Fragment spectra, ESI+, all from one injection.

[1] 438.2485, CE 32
strong (>30%): 116.0343 [C4H6NO3+] 158.0449 [C6H8NO4+] 438.2474 [precursor]
medium (5-30%): 70.0289 [C3H4NO+] 81.0701 [C6H9+] 112.0394 [C5H6NO2+] 119.0857 [C9H11+] 132.0657 [C5H10NO3+] 159.1170 [C12H15+] 261.1856 [C17H25O2+] 402.2279 [C23H32NO5+] 420.2383 [C23H34NO6+]
weak (<5%): 85.0646 [C5H9O+] 88.0393 [C3H6NO2+] 93.0697 [C7H9+] 95.0855 [C7H11+] 105.0696 [C8H9+] 117.0702 [C9H9+] 121.1013 [C9H13+] 130.0502 [C5H8NO3+] 131.0857 [C10H11+] 133.1012 [C10H13+] 143.0858 [C11H11+] 145.1015 [C11H13+] 185.1319 [C14H17+] 212.0921 [C10H14NO4+] 225.1645 [C17H21+] 243.1728
Call: Ion formula probably C23H36NO7+. Confidence 0.81. RT 8.3 min.

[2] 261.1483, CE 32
strong (>30%): 163.0755 [C10H11O2+] 261.1480 [precursor]
medium (5-30%): 69.0700 [C5H9+] 93.0701 [C7H9+] 105.0701 [C8H9+] 109.0648 [C7H9O+] 111.0806 [C7H11O+] 121.0648 [C8H9O+] 131.0857 [C10H11+] 135.0804 [C9H11O+] 137.0598 [C8H9O2+] 145.0647 [C10H9O+] 147.0804 [C10H11O+] 149.0604 [C9H9O2+] 151.0757 [C9H11O2+] 157.1015 [C12H13+] 159.0812 [C11H11O+] 159.1171 [C12H15+] 161.0963 [C11H13O+] 165.0910 [C10H13O2+] 173.0968 [C12H13O+] 173.1330 [C13H17+] 175.1111 [C12H15O+] 201.1275 [C14H17O+] 215.1435 [C15H19O+] 219.1388 [C14H19O2+] 233.1538 [C15H21O2+] 243.1378 [C16H19O2+]
Call: Composition C16H21O3+; not identified further. Confidence 1.00. RT 8.3 min.

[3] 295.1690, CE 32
strong (>30%): 295.1697 [precursor]
medium (5-30%): 211.1116 [C15H15O+] 235.1522 236.8776 249.1660 250.8938 251.1433 [C18H19O+] 259.1483 [C20H19+] 277.1585 [C20H21O+] 280.0886
weak (<5%): 84.0445 136.0762 167.0858 [C13H11+] 169.1013 [C13H13+] 181.1013 [C14H13+] 183.1173 [C14H15+] 185.0959 [C13H13O+] 190.8718 193.1021 [C15H13+] 195.1169 [C15H15+] 197.0972 199.1106 207.1179 [C16H15+] 208.8839 221.1344 233.1333 [C18H17+] 267.1794 268.9042
Call: Composition C20H23O2+; not identified further. Confidence 0.99. RT 8.1 min.

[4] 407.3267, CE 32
strong (>30%): 336.2532 [C20H34NO3+] 407.3260 [precursor]
medium (5-30%): 72.0809 [C4H10N+] 390.3000 [C24H40NO3+]
weak (<5%): 71.0858 86.0968 99.0804 148.1124 159.1173 162.1276 [C11H16N+] 163.1369 176.1436 187.1124 204.1388 [C13H18NO+] 222.1488 [C13H20NO2+] 262.2274 276.1957 300.2341 318.2430 [C20H32NO2+]
Call: Composition C24H43N2O3+; not identified further. Confidence 0.91. RT 8.2 min.

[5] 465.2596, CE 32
strong (>30%): 447.2495 [C24H35N2O6+] 465.2589 [precursor]
medium (5-30%): 81.0702 [C6H9+] 87.0554 [C3H7N2O+] 96.0447 [C5H6NO+] 113.0713 [C5H9N2O+] 119.0860 [C9H11+] 133.0612 [C4H9N2O3+] 139.0504 [C6H7N2O2+] 142.0500 [C6H8NO3+] 145.1021 [C11H13+] 157.0613 [C6H9N2O3+] 159.0770 [C6H11N2O3+] 159.1158 168.0296 [C7H6NO4+] 185.0561 [C7H9N2O4+] 429.2416
weak (<5%): 70.0292 [C3H4NO+] 91.0543 [C7H7+] 93.0698 [C7H9+] 95.0856 [C7H11+] 121.1019 [C9H13+] 131.0860 [C10H11+] 133.1000 140.0336 [C6H6NO3+] 143.0455 [C5H7N2O3+] 185.1320 [C14H17+] 261.1845 [C17H25O2+]
Call: Ion formula probably C24H37N2O7+. Confidence 0.77. RT 8.3 min.

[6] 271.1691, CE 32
strong (>30%): 271.1691 [precursor]
medium (5-30%): 129.0700 [C10H9+] 131.0858 [C10H11+] 143.0855 [C11H11+] 145.1015 [C11H13+] 155.0855 [C12H11+] 169.1011 [C13H13+] 171.1168 [C13H15+] 183.1162 [C14H15+] 211.1487 [C16H19+] 225.1647 [C17H21+] 253.1587 [C18H21O+]
weak (<5%): 81.0701 [C6H9+] 93.0701 [C7H9+] 95.0856 [C7H11+] 117.0700 [C9H9+] 141.0704 [C11H9+] 157.1013 [C12H13+] 159.0801 [C11H11O+] 172.1243 [C13H16+•] 173.0961 [C12H13O+] 185.1327 [C14H17+] 195.1163 [C15H15+] 197.0960 [C14H13O+] 209.1332 [C16H17+] 213.1265 235.1486 [C18H19+] 243.1780
Call: Composition C18H23O2+; not identified further. Confidence 1.00. RT 8.4 min.

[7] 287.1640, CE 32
strong (>30%): 269.1534 [C18H21O2+] 287.1640 [precursor]
medium (5-30%): 81.0698 [C6H9+] 93.0696 [C7H9+] 95.0855 [C7H11+] 105.0698 [C8H9+] 117.0704 [C9H9+] 129.0700 [C10H9+] 131.0854 [C10H11+] 143.0854 [C11H11+] 145.0658 [C10H9O+] 145.1009 [C11H13+] 157.1010 [C12H13+] 159.0801 [C11H11O+] 167.0851 [C13H11+] 169.1012 [C13H13+] 171.0801 [C12H11O+] 181.1019 [C14H13+] 183.1170 [C14H15+] 185.0959 [C13H13O+] 209.1335 [C16H17+] 223.1489 [C17H19+] 227.1443 229.1220 [C15H17O2+] 241.1594 [C17H21O+] 245.1543 [C16H21O2+] 251.1412 259.1694 [C17H23O2+]
Call: Composition C18H23O3+; not identified further. Confidence 1.00. RT 8.1 min.

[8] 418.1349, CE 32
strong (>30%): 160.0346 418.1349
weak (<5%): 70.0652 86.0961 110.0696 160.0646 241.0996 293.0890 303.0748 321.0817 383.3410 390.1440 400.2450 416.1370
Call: No annotation. RT 8.3 min.

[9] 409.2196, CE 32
strong (>30%): 409.2198 [precursor]
medium (5-30%): 391.2087 [C20H32NaO6+]
weak (<5%): 347.1819 [C18H28NaO5+] 373.2013 391.2968
Call: Ion C20H34NaO7+, likely [M+Na]+ of C20H34O7; structure open. Confidence 0.96. RT 8.4 min.
Chance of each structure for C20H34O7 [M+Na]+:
  Rhodojaponin VI, CC1(O)CC23CC(O)C4(O)C(C(O)C(O)C4(C)C)C(C)(O)C2CCC1C3O (0.12)
  CC(O)CCCC(O)C=CC1C(O)CC(O)C1CC(=O)CCCCC(=O)O (0.11)
  Kalmitoxin I, CC1(O)CC23C(O)C1CCC2C(C)(O)C1CC(O)C(C)(C)C1(O)C(O)C3O (0.05)
  not listed (0.72)

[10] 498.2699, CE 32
strong (>30%): 480.2593 [C25H38NO8+]
medium (5-30%): 81.0700 [C6H9+] 84.0443 [C4H6NO+] 119.0856 [C9H11+] 133.1009 [C10H13+] 136.0395 [C7H6NO2+] 145.1017 [C11H13+] 154.0496 [C7H8NO3+] 159.1156 174.0765 [C7H12NO4+] 182.0452 [C8H8NO4+] 185.1319 [C14H17+] 200.0555 [C8H10NO5+] 261.1867 462.2486 [C25H36NO7+]
weak (<5%): 93.0696 95.0857 107.0859 108.0444 117.0698 131.0860 [C10H11+] 147.1170 149.0959 156.0665 [C7H10NO3+] 169.1015 225.1638 [C17H21+] 243.1739 [C17H23O+] 444.2389 [C25H34NO6+]
Call: Composition C25H40NO9+; not identified further. Confidence 0.93. RT 8.4 min.

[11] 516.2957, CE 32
strong (>30%): 516.2957 [precursor]
medium (5-30%): 470.2903 [C28H40NO5+]
weak (<5%): 69.0700 [C5H9+] 106.0658 [C7H8N+] 107.0492 [C7H7O+] 119.0492 [C8H7O+] 121.0650 [C8H9O+] 123.0442 [C7H7O2+] 125.0961 [C8H13O+] 129.0623 136.0756 [C8H10NO+] 145.1014 [C11H13+] 147.0443 [C9H7O2+] 159.1169 [C12H15+] 165.0544 [C9H9O3+] 205.1221 [C13H17O2+] 222.1487 [C13H20NO2+] 234.1489 [C14H20NO2+] 236.1638 [C14H22NO2+] 294.1711 [C16H24NO4+] 317.2086 334.2365 340.1913 [C21H26NO3+] 352.2475 [C20H34NO4+] 386.1970 [C22H28NO5+] 410.2414 452.2796 [C28H38NO4+] 498.2856 [C29H40NO6+]
Call: Ion C29H42NO7+, likely [M+H]+ of C29H41NO7; structure open. Confidence 0.94. RT 8.2 min.

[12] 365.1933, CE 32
strong (>30%): 365.1935 [precursor]
medium (5-30%): 347.1824 [C18H28NaO5+]
weak (<5%): 303.1986 321.2036 [C17H30NaO4+] 329.1717
Call: Ion C18H30NaO6+, likely [M+Na]+ of C18H30O6; structure open. Confidence 0.96. RT 8.4 min.
Chance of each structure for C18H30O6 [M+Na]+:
  2,3-Dinor-6-keto-prostaglandin F1 a, CCCCCC(O)C=CC1C(O)CC(O)C1CC(=O)CCC(=O)O (0.11)
  not listed (0.89)

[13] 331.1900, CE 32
strong (>30%): 313.1799 [C20H25O3+] 331.1913 [precursor]
medium (5-30%): 67.0543 [C5H7+] 79.0539 [C6H7+] 81.0699 [C6H9+] 91.0544 [C7H7+] 105.0700 [C8H9+] 123.0806 [C8H11O+] 129.0701 [C10H9+] 131.0859 [C10H11+] 143.0860 [C11H11+] 145.1013 [C11H13+] 155.0869 157.1015 [C12H13+] 169.1008 [C13H13+] 171.0811 [C12H11O+] 173.0966 [C12H13O+] 183.1176 [C14H15+] 185.0964 [C13H13O+] 187.1117 [C13H15O+] 199.1117 211.1094 229.1229 [C15H17O2+] 253.1587 [C18H21O+] 267.1743 [C19H23O+] 277.1589 285.1861 [C19H25O2+] 295.1693 [C20H23O2+]
Call: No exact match. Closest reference: prostaglandin J2, CCCCCC(O)C=CC1=C(C=CCCCCC(=O)O)CCC1=O ([M+H-H2O]+ 317.2111), shifted by +13.9793 (+O -H2). Ion formula C20H27O4+. Most simply CH2 oxidized to a carbonyl, position undetermined. Treat the relationship as a lead only. RT 8.1 min.

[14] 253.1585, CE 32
strong (>30%): 253.1584 [precursor]
medium (5-30%): 169.1012 [C13H13+] 195.1163 [C15H15+] 197.0964 [C14H13O+] 209.1330 [C16H17+] 211.1498 225.1656 235.1479 [C18H19+]
weak (<5%): 81.0699 [C6H9+] 84.9596 129.0700 [C10H9+] 131.0861 [C10H11+] 141.0700 [C11H9+] 143.0857 [C11H11+] 145.1018 [C11H13+] 155.0858 [C12H11+] 157.1006 [C12H13+] 167.0860 [C13H11+] 171.0807 [C12H11O+] 171.1164 [C13H15+] 179.0851 [C14H11+] 181.1018 [C14H13+] 183.0808 [C13H11O+] 183.1174 [C14H15+] 185.0963 [C13H13O+] 193.1017 [C15H13+] 207.1174 [C16H15+] 211.1092
Call: Composition C18H21O+; not identified further. Confidence 0.99. RT 8.4 min.

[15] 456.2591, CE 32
strong (>30%): 116.0343 [C4H6NO3+] 158.0448 [C6H8NO4+] 438.2487 [C23H36NO7+]
medium (5-30%): 70.0288 [C3H4NO+] 81.0700 [C6H9+] 93.0701 [C7H9+] 105.0694 [C8H9+] 112.0397 [C5H6NO2+] 119.0858 [C9H11+] 132.0656 [C5H10NO3+] 133.1007 [C10H13+] 145.1010 [C11H13+] 159.1180 185.1314 261.1860 [C17H25O2+] 402.2280 [C23H32NO5+] 420.2393 [C23H34NO6+]
weak (<5%): 88.0393 91.0546 95.0852 [C7H11+] 107.0857 117.0703 [C9H9+] 121.1017 [C9H13+] 131.0854 [C10H11+] 149.0963 169.1010 [C13H13+] 225.1665 243.1759
Call: Composition C23H38NO8+; not identified further. Confidence 0.93. RT 8.3 min.

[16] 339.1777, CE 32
strong (>30%): 339.1784 [precursor]
medium (5-30%): 321.1664 [C16H26NaO5+]
weak (<5%): 155.0315 [C5H8NaO4+] 302.7759
Call: Composition C16H28NaO6+; not identified further. Confidence 0.93. RT 8.2 min.

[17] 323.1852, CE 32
strong (>30%): 81.0699 [C6H9+] 91.0543 [C7H7+] 93.0699 [C7H9+] 95.0853 [C7H11+] 105.0698 [C8H9+] 117.0703 [C9H9+] 119.0859 [C9H11+] 121.1015 [C9H13+] 129.0693 [C10H9+] 131.0858 [C10H11+] 143.0851 [C11H11+] 145.1023 157.1017 [C12H13+] 167.0865 [C13H11+] 183.1169 197.1321 [C15H17+] 208.8839 218.8692 223.1500 227.1433 [C16H19O+] 241.1586 [C17H21O+] 259.1681 269.1544 [C18H21O2+] 287.1638 [C18H23O3+] 305.1768
medium (5-30%): 85.0649 [C5H9O+] 107.0853 [C8H11+] 159.0805 [C11H11O+]
Call: Composition C18H27O5+; not identified further. Confidence 0.99. RT 8.1 min.

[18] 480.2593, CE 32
strong (>30%): 200.0555 [C8H10NO5+] 480.2609 [precursor]
medium (5-30%): 81.0699 [C6H9+] 108.0448 [C6H6NO+] 119.0859 [C9H11+] 136.0398 [C7H6NO2+] 154.0500 [C7H8NO3+] 159.1176 [C12H15+] 182.0450 [C8H8NO4+] 261.1849 [C17H25O2+] 444.2373 [C25H34NO6+] 462.2495 [C25H36NO7+]
weak (<5%): 70.0288 [C3H4NO+] 84.0445 [C4H6NO+] 93.0705 [C7H9+] 95.0858 [C7H11+] 105.0698 [C8H9+] 117.0708 [C9H9+] 121.1024 131.0857 [C10H11+] 133.1011 [C10H13+] 145.1018 [C11H13+] 169.1015 [C13H13+] 174.0745 185.1329 [C14H17+] 225.1646 [C17H21+] 243.1751 [C17H23O+] 297.1843 [C20H25O2+]
Call: Composition C25H38NO8+; not identified further. Confidence 0.92. RT 8.3 min.

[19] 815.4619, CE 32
strong (>30%): 84.0444 [C4H6NO+] 86.0965 [C5H12N+] 101.0710 [C4H9N2O+] 171.1127 [C8H15N2O2+] 571.2881 [C27H43N2O11+] 684.3668 [C29H50N9O10+] 815.4631 [precursor]
medium (5-30%): 110.0715 [C5H8N3+] 129.0664 [C5H9N2O2+] 132.1019 [C6H14NO2+] 145.0608 [C5H9N2O3+] 184.0718 [C7H10N3O3+] 197.1280 [C10H17N2O2+] 198.0867 [C8H12N3O3+] 201.0963 214.1546 [C10H20N3O2+] 216.0980 [C8H14N3O4+] 228.1349 [C10H18N3O3+] 240.0961 242.1509 [C11H20N3O3+] 257.1236 297.1584 [C16H19N5O+•] 312.1306 353.1813 408.1878 425.2170 443.2260 554.2625
Call: Ion C35H63N10O12+, likely [M+H]+ of C35H62N10O12; structure open. Confidence 0.92. RT 8.2 min.

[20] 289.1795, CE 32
strong (>30%): 131.0858 [C10H11+] 171.1165 [C13H15+] 231.1382 [C15H19O2+] 271.1693 [C18H23O2+] 289.1803 [precursor]
medium (5-30%): 91.0542 [C7H7+] 93.0699 [C7H9+] 105.0703 [C8H9+] 117.0700 [C9H9+] 119.0861 [C9H11+] 129.0699 [C10H9+] 143.0858 [C11H11+] 145.1014 [C11H13+] 147.0810 [C10H11O+] 155.0863 [C12H11+] 157.1018 [C12H13+] 169.1013 [C13H13+] 183.1164 [C14H15+] 185.1328 [C14H17+] 191.1068 [C12H15O2+] 195.1174 [C15H15+] 209.1315 211.1486 [C16H19+] 213.1269 [C15H17O+] 225.1654 229.1611 243.1767 253.1583 [C18H21O+]
Call: Composition C18H25O3+; not identified further. Confidence 1.00. RT 8.3 min.

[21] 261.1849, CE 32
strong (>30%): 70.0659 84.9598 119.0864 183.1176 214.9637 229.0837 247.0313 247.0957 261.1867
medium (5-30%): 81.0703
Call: Not annotated. RT 8.2 min.

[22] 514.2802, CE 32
strong (>30%): 514.2805 [precursor]
medium (5-30%): 272.1281 [C16H18NO3+] 496.2696 [C29H38NO6+]
weak (<5%): 69.0699 [C5H9+] 106.0660 [C7H8N+] 107.0493 [C7H7O+] 108.0808 [C7H10N+] 119.0496 [C8H7O+] 121.0652 [C8H9O+] 123.0442 [C7H7O2+] 132.0807 [C9H10N+] 136.0758 [C8H10NO+] 147.0441 [C9H7O2+] 165.0549 [C9H9O3+] 212.1052 [C11H16O4+•] 220.1326 [C13H18NO2+] 226.1209 [C12H18O4+•] 232.1323 234.1479 258.1126 [C15H16NO3+] 332.2217 [C20H30NO3+] 338.1764 [C21H24NO3+] 350.2342 362.2347 384.1818 [C22H26NO5+] 398.1979 [C23H28NO5+] 450.2611 [C25H38O7+•] 468.2729
Call: Composition C29H40NO7+; not identified further. Confidence 0.93. RT 8.2 min.

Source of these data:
Organism or sample type: Homo sapiens
Mass spectrometer: Thermo Q Exactive HF-X Orbitrap
Sample: material: seminal plasma; birth outcome: Not-live birth; clinical group: normal semen quality; chromatography: Reversed phase; Acquity UPLC HSS T3 C18 (100 x 2.1mm, 1.8um); seminal quality: NSQ
Project: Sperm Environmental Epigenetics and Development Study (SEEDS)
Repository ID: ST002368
